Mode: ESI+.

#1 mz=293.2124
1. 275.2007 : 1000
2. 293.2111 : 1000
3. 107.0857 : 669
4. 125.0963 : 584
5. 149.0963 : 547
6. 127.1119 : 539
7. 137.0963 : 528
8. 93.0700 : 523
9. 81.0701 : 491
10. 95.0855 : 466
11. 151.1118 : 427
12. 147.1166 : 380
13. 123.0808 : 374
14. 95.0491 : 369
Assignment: Composition C18H29O3+; not identified further. Observed at 4.8 min.
Fragment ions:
81.0701 C6H9+
93.0700 C7H9+
95.0491 C6H7O+
95.0855 C7H11+
107.0857 C8H11+
123.0808 C8H11O+
127.1119 C8H15O+
137.0963 C9H13O+
147.1166 C11H15+
149.0963 C10H13O+
151.1118 C10H15O+
275.2007 C18H27O2+
293.2111 C18H29O3+ precursor

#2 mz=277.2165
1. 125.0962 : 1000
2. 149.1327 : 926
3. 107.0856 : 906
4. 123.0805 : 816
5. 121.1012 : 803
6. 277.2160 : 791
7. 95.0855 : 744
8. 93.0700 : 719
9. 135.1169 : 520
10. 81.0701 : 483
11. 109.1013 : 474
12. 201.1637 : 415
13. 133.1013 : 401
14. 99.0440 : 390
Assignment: Composition C18H29O2+; not identified further. Observed at 4.9 min.
Fragment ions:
81.0701 C6H9+
93.0700 C7H9+
95.0855 C7H11+
99.0440 C5H7O2+
107.0856 C8H11+
109.1013 C8H13+
123.0805 C8H11O+
133.1013 C10H13+
135.1169 C10H15+
149.1327 C11H17+
201.1637 C15H21+
277.2160 C18H29O2+ precursor

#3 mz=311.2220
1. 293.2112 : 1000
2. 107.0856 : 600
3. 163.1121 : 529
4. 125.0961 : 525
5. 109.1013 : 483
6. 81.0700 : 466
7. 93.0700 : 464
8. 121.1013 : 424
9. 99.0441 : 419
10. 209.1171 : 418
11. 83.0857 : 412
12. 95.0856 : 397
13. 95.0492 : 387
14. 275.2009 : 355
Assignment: Composition C18H31O4+; not identified further. Observed at 4.9 min.
Fragment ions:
81.0700 C6H9+
83.0857 C6H11+
93.0700 C7H9+
95.0492 C6H7O+
95.0856 C7H11+
99.0441 C5H7O2+
107.0856 C8H11+
109.1013 C8H13+
163.1121 C11H15O+
209.1171 C12H17O3+
275.2009 C18H27O2+
293.2112 C18H29O3+

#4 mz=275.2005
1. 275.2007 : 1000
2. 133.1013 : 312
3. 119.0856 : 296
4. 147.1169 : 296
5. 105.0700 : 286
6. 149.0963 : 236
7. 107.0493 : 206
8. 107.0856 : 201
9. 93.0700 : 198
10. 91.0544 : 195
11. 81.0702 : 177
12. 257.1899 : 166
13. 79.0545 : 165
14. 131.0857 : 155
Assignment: Composition C18H27O2+; not identified further. Observed at 4.9 min.
Fragment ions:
79.0545 C6H7+
81.0702 C6H9+
91.0544 C7H7+
93.0700 C7H9+
105.0700 C8H9+
107.0493 C7H7O+
107.0856 C8H11+
119.0856 C9H11+
131.0857 C10H11+
133.1013 C10H13+
147.1169 C11H15+
149.0963 C10H13O+
257.1899 C18H25O+
275.2007 C18H27O2+ precursor

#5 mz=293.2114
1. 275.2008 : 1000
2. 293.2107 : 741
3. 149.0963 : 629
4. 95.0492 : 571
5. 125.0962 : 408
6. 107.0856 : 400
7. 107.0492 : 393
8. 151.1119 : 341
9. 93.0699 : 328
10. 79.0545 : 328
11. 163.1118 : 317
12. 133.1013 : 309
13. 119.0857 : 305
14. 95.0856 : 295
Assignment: Composition C18H29O3+; not identified further. Observed at 4.9 min.
Fragment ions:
79.0545 C6H7+
93.0699 C7H9+
95.0492 C6H7O+
95.0856 C7H11+
107.0492 C7H7O+
107.0856 C8H11+
119.0857 C9H11+
133.1013 C10H13+
149.0963 C10H13O+
151.1119 C10H15O+
163.1118 C11H15O+
275.2008 C18H27O2+
293.2107 C18H29O3+ precursor

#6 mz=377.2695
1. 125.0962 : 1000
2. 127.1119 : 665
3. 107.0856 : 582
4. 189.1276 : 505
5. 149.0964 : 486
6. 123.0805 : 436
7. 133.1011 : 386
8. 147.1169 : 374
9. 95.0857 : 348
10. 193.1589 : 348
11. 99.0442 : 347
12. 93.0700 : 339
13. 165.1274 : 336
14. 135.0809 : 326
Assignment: Composition C23H37O4+; not identified further. Another ion of the same compound would help confirm this. Observed at 4.9 min.
Fragment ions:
93.0700 C7H9+
95.0857 C7H11+
99.0442 C5H7O2+
107.0856 C8H11+
123.0805 C8H11O+
127.1119 C8H15O+
133.1011 C10H13+
135.0809 C9H11O+
147.1169 C11H15+
149.0964 C10H13O+
165.1274 C11H17O+
189.1276 C13H17O+
193.1589 C13H21O+

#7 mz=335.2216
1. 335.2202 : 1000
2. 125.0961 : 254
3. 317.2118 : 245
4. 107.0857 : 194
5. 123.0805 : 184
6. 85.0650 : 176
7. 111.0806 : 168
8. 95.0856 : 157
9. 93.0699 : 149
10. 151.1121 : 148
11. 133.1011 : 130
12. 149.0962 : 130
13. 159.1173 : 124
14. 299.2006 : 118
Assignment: Composition C20H31O4+; not identified further. Observed at 5.0 min.
Fragment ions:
85.0650 C5H9O+
93.0699 C7H9+
95.0856 C7H11+
107.0857 C8H11+
111.0806 C7H11O+
123.0805 C8H11O+
133.1011 C10H13+
149.0962 C10H13O+
151.1121 C10H15O+
159.1173 C12H15+
299.2006 C20H27O2+
317.2118 C20H29O3+
335.2202 C20H31O4+ precursor

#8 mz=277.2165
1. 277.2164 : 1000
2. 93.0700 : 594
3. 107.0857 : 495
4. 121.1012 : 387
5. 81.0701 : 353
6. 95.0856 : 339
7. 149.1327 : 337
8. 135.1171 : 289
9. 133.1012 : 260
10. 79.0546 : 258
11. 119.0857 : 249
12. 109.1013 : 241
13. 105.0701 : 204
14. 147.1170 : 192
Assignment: Composition C18H29O2+; not identified further. Observed at 5.0 min.
Fragment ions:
79.0546 C6H7+
81.0701 C6H9+
93.0700 C7H9+
95.0856 C7H11+
105.0701 C8H9+
107.0857 C8H11+
109.1013 C8H13+
119.0857 C9H11+
133.1012 C10H13+
135.1171 C10H15+
147.1170 C11H15+
149.1327 C11H17+
277.2164 C18H29O2+ precursor

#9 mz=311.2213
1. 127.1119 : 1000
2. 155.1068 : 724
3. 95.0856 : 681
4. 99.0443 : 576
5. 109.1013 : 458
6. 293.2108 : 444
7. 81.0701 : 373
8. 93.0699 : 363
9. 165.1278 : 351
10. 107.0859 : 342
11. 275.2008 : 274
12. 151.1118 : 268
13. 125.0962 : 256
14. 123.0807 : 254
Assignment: Composition C18H31O4+; not identified further. Observed at 5.0 min.
Fragment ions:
81.0701 C6H9+
93.0699 C7H9+
95.0856 C7H11+
99.0443 C5H7O2+
107.0859 C8H11+
109.1013 C8H13+
123.0807 C8H11O+
127.1119 C8H15O+
151.1118 C10H15O+
155.1068 C9H15O2+
165.1278 C11H17O+
275.2008 C18H27O2+
293.2108 C18H29O3+

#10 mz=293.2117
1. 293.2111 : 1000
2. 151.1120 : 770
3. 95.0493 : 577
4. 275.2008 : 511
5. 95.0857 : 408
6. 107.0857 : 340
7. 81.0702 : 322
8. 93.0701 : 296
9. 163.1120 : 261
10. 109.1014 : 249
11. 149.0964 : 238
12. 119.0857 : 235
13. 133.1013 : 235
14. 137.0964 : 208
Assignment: Composition C18H29O3+; not identified further. Observed at 5.0 min.
Fragment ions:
81.0702 C6H9+
93.0701 C7H9+
95.0493 C6H7O+
95.0857 C7H11+
107.0857 C8H11+
109.1014 C8H13+
119.0857 C9H11+
133.1013 C10H13+
137.0964 C9H13O+
149.0964 C10H13O+
151.1120 C10H15O+
163.1120 C11H15O+
275.2008 C18H27O2+
293.2111 C18H29O3+ precursor

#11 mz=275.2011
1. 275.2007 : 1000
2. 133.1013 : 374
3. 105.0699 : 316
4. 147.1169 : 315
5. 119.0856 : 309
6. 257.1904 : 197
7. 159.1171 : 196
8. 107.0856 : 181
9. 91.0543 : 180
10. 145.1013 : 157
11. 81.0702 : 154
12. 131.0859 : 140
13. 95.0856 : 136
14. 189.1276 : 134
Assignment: Composition C18H27O2+; not identified further. Observed at 5.0 min.
Fragment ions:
81.0702 C6H9+
91.0543 C7H7+
95.0856 C7H11+
105.0699 C8H9+
107.0856 C8H11+
119.0856 C9H11+
131.0859 C10H11+
133.1013 C10H13+
145.1013 C11H13+
147.1169 C11H15+
159.1171 C12H15+
189.1276 C13H17O+
257.1904 C18H25O+
275.2007 C18H27O2+ precursor

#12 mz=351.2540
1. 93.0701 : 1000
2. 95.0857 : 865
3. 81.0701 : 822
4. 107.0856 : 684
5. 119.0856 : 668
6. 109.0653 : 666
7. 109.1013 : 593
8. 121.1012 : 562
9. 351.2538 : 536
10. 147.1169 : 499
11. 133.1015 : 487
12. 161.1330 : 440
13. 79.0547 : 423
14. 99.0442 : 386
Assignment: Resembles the [M+H-H2O]+ spectrum of FA 18:3;O2 (m/z 293.2111); the precursor differs by +C3H6O. Ion formula C21H35O4+. The scaffold is a hypothesis. Observed at 5.0 min.
Fragment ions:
79.0547 C6H7+
81.0701 C6H9+
93.0701 C7H9+
95.0857 C7H11+
107.0856 C8H11+
109.0653 C7H9O+
109.1013 C8H13+
119.0856 C9H11+
133.1015 C10H13+
147.1169 C11H15+
351.2538 C21H35O4+ precursor

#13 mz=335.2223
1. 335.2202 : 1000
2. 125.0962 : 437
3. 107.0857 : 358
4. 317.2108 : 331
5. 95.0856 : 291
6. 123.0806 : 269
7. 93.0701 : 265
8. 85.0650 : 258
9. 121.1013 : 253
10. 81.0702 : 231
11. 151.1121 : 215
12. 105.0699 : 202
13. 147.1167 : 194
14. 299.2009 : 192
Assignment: Composition C20H31O4+; not identified further. Observed at 5.1 min.
Fragment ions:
81.0702 C6H9+
85.0650 C5H9O+
93.0701 C7H9+
95.0856 C7H11+
105.0699 C8H9+
107.0857 C8H11+
123.0806 C8H11O+
147.1167 C11H15+
151.1121 C10H15O+
299.2009 C20H27O2+
317.2108 C20H29O3+
335.2202 C20H31O4+ precursor

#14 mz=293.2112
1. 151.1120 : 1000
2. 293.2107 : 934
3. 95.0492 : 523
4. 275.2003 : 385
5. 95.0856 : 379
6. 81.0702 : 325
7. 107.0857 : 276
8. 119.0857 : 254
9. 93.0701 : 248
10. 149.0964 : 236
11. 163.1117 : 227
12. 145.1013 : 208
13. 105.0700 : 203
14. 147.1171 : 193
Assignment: Composition C18H29O3+; not identified further. Observed at 5.1 min.
Fragment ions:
81.0702 C6H9+
93.0701 C7H9+
95.0492 C6H7O+
95.0856 C7H11+
105.0700 C8H9+
107.0857 C8H11+
119.0857 C9H11+
145.1013 C11H13+
147.1171 C11H15+
149.0964 C10H13O+
151.1120 C10H15O+
163.1117 C11H15O+
275.2003 C18H27O2+
293.2107 C18H29O3+ precursor

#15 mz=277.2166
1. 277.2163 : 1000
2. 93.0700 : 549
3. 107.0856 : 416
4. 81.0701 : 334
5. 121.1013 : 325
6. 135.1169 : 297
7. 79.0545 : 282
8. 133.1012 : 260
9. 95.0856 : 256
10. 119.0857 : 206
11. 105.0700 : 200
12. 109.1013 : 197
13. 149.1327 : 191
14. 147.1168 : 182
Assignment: Composition C18H29O2+; not identified further. Observed at 5.1 min.
Fragment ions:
79.0545 C6H7+
81.0701 C6H9+
93.0700 C7H9+
95.0856 C7H11+
105.0700 C8H9+
107.0856 C8H11+
109.1013 C8H13+
119.0857 C9H11+
133.1012 C10H13+
135.1169 C10H15+
147.1168 C11H15+
149.1327 C11H17+
277.2163 C18H29O2+ precursor

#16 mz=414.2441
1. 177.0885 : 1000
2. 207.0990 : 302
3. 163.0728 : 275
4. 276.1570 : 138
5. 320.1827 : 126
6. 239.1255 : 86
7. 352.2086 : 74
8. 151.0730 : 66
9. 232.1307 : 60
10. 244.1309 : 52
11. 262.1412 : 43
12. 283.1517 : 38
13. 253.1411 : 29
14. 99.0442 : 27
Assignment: Unknown. Observed at 5.1 min.

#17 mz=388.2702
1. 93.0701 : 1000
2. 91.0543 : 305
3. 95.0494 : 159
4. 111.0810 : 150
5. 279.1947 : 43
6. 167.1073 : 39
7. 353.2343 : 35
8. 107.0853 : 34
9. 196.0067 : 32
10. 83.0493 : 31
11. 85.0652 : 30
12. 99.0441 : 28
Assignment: Composition C20H38NO6+; not identified further. Observed at 5.2 min.
Fragment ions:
91.0543 C7H7+
93.0701 C7H9+
95.0494 C6H7O+
111.0810 C7H11O+
279.1947 C17H27O3+

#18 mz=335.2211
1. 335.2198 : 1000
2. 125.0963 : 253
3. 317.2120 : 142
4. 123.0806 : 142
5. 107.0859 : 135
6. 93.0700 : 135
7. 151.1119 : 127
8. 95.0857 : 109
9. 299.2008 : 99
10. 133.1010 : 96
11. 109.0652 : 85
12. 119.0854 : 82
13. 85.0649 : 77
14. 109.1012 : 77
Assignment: Unknown. Observed at 5.2 min.

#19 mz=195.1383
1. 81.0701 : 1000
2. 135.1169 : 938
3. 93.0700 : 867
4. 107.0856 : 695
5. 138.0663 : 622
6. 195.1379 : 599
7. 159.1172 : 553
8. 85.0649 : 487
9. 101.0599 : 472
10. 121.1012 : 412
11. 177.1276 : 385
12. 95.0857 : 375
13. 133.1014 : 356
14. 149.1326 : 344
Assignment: Composition C12H19O2+; not identified further. Observed at 5.2 min.
Fragment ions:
81.0701 C6H9+
85.0649 C5H9O+
93.0700 C7H9+
95.0857 C7H11+
101.0599 C5H9O2+
107.0856 C8H11+
133.1014 C10H13+
135.1169 C10H15+
149.1326 C11H17+
159.1172 C12H15+
177.1276 C12H17O+
195.1379 C12H19O2+ precursor

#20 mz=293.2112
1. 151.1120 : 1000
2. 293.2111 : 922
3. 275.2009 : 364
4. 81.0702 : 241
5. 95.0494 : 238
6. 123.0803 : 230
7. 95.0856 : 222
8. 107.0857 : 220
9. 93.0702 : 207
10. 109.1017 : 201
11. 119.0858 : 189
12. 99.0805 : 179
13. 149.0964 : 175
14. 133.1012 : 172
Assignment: Composition C18H29O3+; not identified further. Observed at 5.2 min.
Fragment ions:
81.0702 C6H9+
93.0702 C7H9+
95.0494 C6H7O+
95.0856 C7H11+
99.0805 C6H11O+
107.0857 C8H11+
109.1017 C8H13+
119.0858 C9H11+
123.0803 C8H11O+
133.1012 C10H13+
149.0964 C10H13O+
151.1120 C10H15O+
275.2009 C18H27O2+
293.2111 C18H29O3+ precursor

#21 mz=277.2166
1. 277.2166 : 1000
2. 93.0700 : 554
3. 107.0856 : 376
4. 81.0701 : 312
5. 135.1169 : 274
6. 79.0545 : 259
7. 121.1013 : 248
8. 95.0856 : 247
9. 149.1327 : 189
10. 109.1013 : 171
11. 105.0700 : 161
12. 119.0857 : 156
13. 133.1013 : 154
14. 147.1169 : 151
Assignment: Composition C18H29O2+; not identified further. Observed at 5.2 min.
Fragment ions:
79.0545 C6H7+
81.0701 C6H9+
93.0700 C7H9+
95.0856 C7H11+
105.0700 C8H9+
107.0856 C8H11+
109.1013 C8H13+
119.0857 C9H11+
133.1013 C10H13+
135.1169 C10H15+
147.1169 C11H15+
149.1327 C11H17+
277.2166 C18H29O2+ precursor

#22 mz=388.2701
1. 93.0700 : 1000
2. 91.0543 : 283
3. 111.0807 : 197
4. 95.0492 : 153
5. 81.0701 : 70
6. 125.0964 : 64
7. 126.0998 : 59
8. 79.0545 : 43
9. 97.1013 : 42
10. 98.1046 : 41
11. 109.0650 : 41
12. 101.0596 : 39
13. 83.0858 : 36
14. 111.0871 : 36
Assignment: Composition C20H38NO6+; not identified further. Observed at 5.3 min.
Fragment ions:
79.0545 C6H7+
81.0701 C6H9+
91.0543 C7H7+
93.0700 C7H9+
95.0492 C6H7O+
97.1013 C7H13+
109.0650 C7H9O+
111.0807 C7H11O+

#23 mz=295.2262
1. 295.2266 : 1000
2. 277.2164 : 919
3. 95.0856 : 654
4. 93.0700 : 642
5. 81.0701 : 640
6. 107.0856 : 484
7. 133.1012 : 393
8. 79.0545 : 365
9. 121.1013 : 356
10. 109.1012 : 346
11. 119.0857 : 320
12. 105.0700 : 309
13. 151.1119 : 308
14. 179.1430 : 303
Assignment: Composition C18H31O3+; not identified further. Observed at 5.3 min.
Fragment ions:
79.0545 C6H7+
81.0701 C6H9+
93.0700 C7H9+
95.0856 C7H11+
105.0700 C8H9+
107.0856 C8H11+
109.1012 C8H13+
119.0857 C9H11+
133.1012 C10H13+
151.1119 C10H15O+
179.1430 C12H19O+
277.2164 C18H29O2+
295.2266 C18H31O3+ precursor

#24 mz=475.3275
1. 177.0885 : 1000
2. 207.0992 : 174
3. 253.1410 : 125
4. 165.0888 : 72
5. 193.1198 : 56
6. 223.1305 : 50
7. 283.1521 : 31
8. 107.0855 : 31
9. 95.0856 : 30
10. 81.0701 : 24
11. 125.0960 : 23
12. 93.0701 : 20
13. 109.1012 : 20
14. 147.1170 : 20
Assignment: No annotation. Observed at 5.3 min.

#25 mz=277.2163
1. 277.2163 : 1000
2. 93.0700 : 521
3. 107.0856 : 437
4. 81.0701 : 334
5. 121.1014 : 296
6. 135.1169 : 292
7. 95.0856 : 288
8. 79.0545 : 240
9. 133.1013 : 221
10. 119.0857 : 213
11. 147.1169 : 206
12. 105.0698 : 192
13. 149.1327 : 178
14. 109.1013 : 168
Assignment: Composition C18H29O2+; not identified further. Observed at 5.3 min.
Fragment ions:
79.0545 C6H7+
81.0701 C6H9+
93.0700 C7H9+
95.0856 C7H11+
105.0698 C8H9+
107.0856 C8H11+
109.1013 C8H13+
119.0857 C9H11+
133.1013 C10H13+
135.1169 C10H15+
147.1169 C11H15+
149.1327 C11H17+
277.2163 C18H29O2+ precursor

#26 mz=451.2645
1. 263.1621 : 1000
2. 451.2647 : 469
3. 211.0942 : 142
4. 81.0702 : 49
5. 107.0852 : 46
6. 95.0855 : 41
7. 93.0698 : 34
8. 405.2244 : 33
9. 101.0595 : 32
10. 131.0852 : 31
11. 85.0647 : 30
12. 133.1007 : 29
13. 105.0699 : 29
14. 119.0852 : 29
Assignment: No confident match or formula. Observed at 5.3 min.

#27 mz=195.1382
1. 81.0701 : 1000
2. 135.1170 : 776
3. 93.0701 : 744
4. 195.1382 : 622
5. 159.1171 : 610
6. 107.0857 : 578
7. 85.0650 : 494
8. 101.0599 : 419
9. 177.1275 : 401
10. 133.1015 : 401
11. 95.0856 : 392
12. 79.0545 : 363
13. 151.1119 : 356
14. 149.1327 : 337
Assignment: Composition C12H19O2+; not identified further. Observed at 5.3 min.
Fragment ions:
79.0545 C6H7+
81.0701 C6H9+
85.0650 C5H9O+
93.0701 C7H9+
95.0856 C7H11+
101.0599 C5H9O2+
107.0857 C8H11+
133.1015 C10H13+
135.1170 C10H15+
149.1327 C11H17+
151.1119 C10H15O+
159.1171 C12H15+
177.1275 C12H17O+
195.1382 C12H19O2+ precursor

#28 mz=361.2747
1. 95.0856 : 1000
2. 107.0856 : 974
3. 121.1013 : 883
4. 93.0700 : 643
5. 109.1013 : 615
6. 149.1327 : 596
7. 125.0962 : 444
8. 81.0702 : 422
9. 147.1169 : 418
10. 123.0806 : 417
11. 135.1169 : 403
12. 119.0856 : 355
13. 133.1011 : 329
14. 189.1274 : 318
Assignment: Composition C23H37O3+; not identified further. Observed at 5.4 min.
Fragment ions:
81.0702 C6H9+
93.0700 C7H9+
95.0856 C7H11+
107.0856 C8H11+
109.1013 C8H13+
119.0856 C9H11+
123.0806 C8H11O+
133.1011 C10H13+
135.1169 C10H15+
147.1169 C11H15+
149.1327 C11H17+
189.1274 C13H17O+

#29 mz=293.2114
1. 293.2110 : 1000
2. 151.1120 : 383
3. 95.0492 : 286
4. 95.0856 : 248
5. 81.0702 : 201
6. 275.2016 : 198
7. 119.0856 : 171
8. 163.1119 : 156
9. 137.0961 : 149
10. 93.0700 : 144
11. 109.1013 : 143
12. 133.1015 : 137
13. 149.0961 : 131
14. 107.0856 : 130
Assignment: Composition C18H29O3+; not identified further. Observed at 5.4 min.
Fragment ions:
81.0702 C6H9+
93.0700 C7H9+
95.0492 C6H7O+
95.0856 C7H11+
107.0856 C8H11+
109.1013 C8H13+
119.0856 C9H11+
133.1015 C10H13+
137.0961 C9H13O+
149.0961 C10H13O+
151.1120 C10H15O+
163.1119 C11H15O+
275.2016 C18H27O2+
293.2110 C18H29O3+ precursor

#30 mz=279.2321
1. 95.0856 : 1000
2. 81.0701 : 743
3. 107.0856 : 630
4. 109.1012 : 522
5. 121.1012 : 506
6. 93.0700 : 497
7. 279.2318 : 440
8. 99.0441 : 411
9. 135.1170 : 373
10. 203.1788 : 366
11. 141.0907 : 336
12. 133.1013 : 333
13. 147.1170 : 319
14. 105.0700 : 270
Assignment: Composition C18H31O2+; not identified further. Observed at 5.5 min.
Fragment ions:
81.0701 C6H9+
93.0700 C7H9+
95.0856 C7H11+
99.0441 C5H7O2+
105.0700 C8H9+
107.0856 C8H11+
109.1012 C8H13+
133.1013 C10H13+
135.1170 C10H15+
141.0907 C8H13O2+
147.1170 C11H15+
203.1788 C15H23+
279.2318 C18H31O2+ precursor

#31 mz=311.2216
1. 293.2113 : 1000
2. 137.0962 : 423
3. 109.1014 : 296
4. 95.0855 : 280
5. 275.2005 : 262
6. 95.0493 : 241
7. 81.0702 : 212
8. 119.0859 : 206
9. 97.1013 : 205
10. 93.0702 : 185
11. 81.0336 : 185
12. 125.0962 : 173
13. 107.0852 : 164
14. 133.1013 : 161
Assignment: Composition C18H31O4+; not identified further. Observed at 5.5 min.
Fragment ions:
81.0336 C5H5O+
81.0702 C6H9+
93.0702 C7H9+
95.0493 C6H7O+
95.0855 C7H11+
97.1013 C7H13+
107.0852 C8H11+
109.1014 C8H13+
119.0859 C9H11+
133.1013 C10H13+
137.0962 C9H13O+
275.2005 C18H27O2+
293.2113 C18H29O3+

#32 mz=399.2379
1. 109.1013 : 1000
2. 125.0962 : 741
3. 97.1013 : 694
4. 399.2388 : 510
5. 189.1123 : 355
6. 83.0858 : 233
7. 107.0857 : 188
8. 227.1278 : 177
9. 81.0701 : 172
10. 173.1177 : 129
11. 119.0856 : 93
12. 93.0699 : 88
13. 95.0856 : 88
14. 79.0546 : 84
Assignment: Composition C21H35O7+; not identified further. May be an in-source fragment. Observed at 5.5 min.
Fragment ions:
79.0546 C6H7+
81.0701 C6H9+
83.0858 C6H11+
93.0699 C7H9+
95.0856 C7H11+
97.1013 C7H13+
107.0857 C8H11+
109.1013 C8H13+
119.0856 C9H11+
173.1177 C9H17O3+
189.1123 C9H17O4+
227.1278 C12H19O4+
399.2388 C21H35O7+ precursor

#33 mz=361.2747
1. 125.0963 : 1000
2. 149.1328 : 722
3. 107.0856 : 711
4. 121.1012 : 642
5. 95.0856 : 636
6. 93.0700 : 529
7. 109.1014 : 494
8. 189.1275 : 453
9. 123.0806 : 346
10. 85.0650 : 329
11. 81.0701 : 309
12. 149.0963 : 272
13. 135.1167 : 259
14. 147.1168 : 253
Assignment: Composition C23H37O3+; not identified further. Observed at 5.5 min.
Fragment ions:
81.0701 C6H9+
85.0650 C5H9O+
93.0700 C7H9+
95.0856 C7H11+
107.0856 C8H11+
109.1014 C8H13+
123.0806 C8H11O+
135.1167 C10H15+
147.1168 C11H15+
149.0963 C10H13O+
149.1328 C11H17+
189.1275 C13H17O+

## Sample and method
Source given for the study: Homo sapiens
MS platform: Q Exactive
Setting: house
Extract: ethanol
Material: surface swab
Title: Homechem LCMS data
Tags: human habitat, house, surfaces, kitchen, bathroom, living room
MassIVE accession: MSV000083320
